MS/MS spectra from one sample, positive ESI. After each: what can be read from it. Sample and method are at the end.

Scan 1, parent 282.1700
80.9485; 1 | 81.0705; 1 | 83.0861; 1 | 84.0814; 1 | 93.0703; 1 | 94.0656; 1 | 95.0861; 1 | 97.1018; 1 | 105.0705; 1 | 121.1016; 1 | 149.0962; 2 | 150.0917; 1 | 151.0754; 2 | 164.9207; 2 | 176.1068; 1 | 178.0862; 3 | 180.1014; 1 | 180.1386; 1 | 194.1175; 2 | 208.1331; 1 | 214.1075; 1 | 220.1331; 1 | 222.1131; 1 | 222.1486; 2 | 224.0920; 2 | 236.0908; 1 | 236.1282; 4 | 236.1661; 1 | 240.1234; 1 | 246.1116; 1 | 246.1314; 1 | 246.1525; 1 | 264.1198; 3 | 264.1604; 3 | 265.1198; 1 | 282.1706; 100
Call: Ion formula C15H24NO4+; adduct and structure open. Confidence 1.00. Eluted at 42 s.
Assigned peaks: 81.0705 C6H9+ | 83.0861 C6H11+ | 84.0814 C5H10N+ | 93.0703 C7H9+ | 94.0656 C6H8N+ | 95.0861 C7H11+ | 97.1018 C7H13+ | 105.0705 C8H9+ | 121.1016 C9H13+ | 149.0962 C10H13O+ | 150.0917 C9H12NO+ | 151.0754 C9H11O2+ | 176.1068 C11H14NO+ | 178.0862 C10H12NO2+ | 180.1386 C11H18NO+ | 194.1175 C11H16NO2+ | 208.1331 C12H18NO2+ | 214.1075 C10H16NO4+ | 220.1331 C13H18NO2+ | 222.1131 C12H16NO3+ | 224.0920 C11H14NO4+ | 236.1282 C13H18NO3+ | 236.1661 C14H22NO2+ | 240.1234 C12H18NO4+ | 264.1604 C15H22NO3+ | 282.1706 C15H24NO4+ (precursor)

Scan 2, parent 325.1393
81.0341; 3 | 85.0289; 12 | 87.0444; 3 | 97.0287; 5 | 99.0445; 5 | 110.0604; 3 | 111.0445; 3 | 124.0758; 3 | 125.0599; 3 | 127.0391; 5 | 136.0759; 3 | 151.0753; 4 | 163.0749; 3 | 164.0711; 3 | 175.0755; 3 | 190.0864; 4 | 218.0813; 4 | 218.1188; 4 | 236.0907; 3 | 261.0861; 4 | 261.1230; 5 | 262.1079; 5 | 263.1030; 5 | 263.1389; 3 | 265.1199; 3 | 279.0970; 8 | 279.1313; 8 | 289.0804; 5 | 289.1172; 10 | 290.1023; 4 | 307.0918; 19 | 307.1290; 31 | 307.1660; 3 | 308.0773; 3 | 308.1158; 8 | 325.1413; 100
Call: Ion formula C15H21N2O6+; adduct and structure open. Confidence 0.99. Eluted at 51 s.
Assigned peaks: 81.0341 C5H5O+ | 85.0289 C4H5O2+ | 87.0444 C4H7O2+ | 97.0287 C5H5O2+ | 99.0445 C5H7O2+ | 110.0604 C6H8NO+ | 111.0445 C6H7O2+ | 124.0758 C7H10NO+ | 125.0599 C7H9O2+ | 127.0391 C6H7O3+ | 136.0759 C8H10NO+ | 151.0753 C9H11O2+ | 164.0711 C9H10NO2+ | 175.0755 C11H11O2+ | 190.0864 C11H12NO2+ | 218.0813 C12H12NO3+ | 218.1188 C13H16NO2+ | 262.1079 C14H16NO4+ | 263.1030 C13H15N2O4+ | 265.1199 C13H17N2O4+ | 290.1023 C15H16NO5+ | 307.1290 C15H19N2O5+ | 325.1413 C15H21N2O6+ (precursor)

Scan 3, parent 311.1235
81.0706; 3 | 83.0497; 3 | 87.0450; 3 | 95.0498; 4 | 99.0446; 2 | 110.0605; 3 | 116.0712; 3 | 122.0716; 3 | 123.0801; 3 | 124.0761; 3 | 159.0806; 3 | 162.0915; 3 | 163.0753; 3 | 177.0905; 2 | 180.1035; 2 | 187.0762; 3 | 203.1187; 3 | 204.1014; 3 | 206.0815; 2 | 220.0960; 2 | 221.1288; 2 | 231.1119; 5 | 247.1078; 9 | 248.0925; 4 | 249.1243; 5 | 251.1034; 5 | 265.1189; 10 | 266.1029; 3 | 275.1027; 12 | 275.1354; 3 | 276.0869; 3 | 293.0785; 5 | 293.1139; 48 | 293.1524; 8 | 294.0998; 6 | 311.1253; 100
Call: Ion C14H19N2O6+, likely [M+H]+ of C14H18N2O6; structure open. Confidence 0.86. Eluted at 53 s.
Assigned peaks: 81.0706 C6H9+ | 83.0497 C5H7O+ | 87.0450 C4H7O2+ | 95.0498 C6H7O+ | 99.0446 C5H7O2+ | 110.0605 C6H8NO+ | 116.0712 C5H10NO2+ | 123.0801 C8H11O+ | 124.0761 C7H10NO+ | 159.0806 C11H11O+ | 162.0915 C10H12NO+ | 163.0753 C10H11O2+ | 180.1035 C10H14NO2+ | 187.0762 C12H11O2+ | 203.1187 C12H15N2O+ | 206.0815 C11H12NO3+ | 221.1288 C12H17N2O2+ | 247.1078 C13H15N2O3+ | 248.0925 C13H14NO4+ | 249.1243 C13H17N2O3+ | 251.1034 C12H15N2O4+ | 265.1189 C13H17N2O4+ | 266.1029 C13H16NO5+ | 275.1027 C14H15N2O4+ | 276.0869 C14H14NO5+ | 293.1139 C14H17N2O5+ | 311.1253 C14H19N2O6+ (precursor)

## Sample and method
Source given for the study: environmental samples
MS platform: Q Exactive
Preparation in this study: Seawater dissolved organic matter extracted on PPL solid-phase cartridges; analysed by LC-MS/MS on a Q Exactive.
This injection: setting: coastal survey (MBHUI); extract: PPL solid phase extraction; material: seawater dissolved organic matter (PPL extract)
Title: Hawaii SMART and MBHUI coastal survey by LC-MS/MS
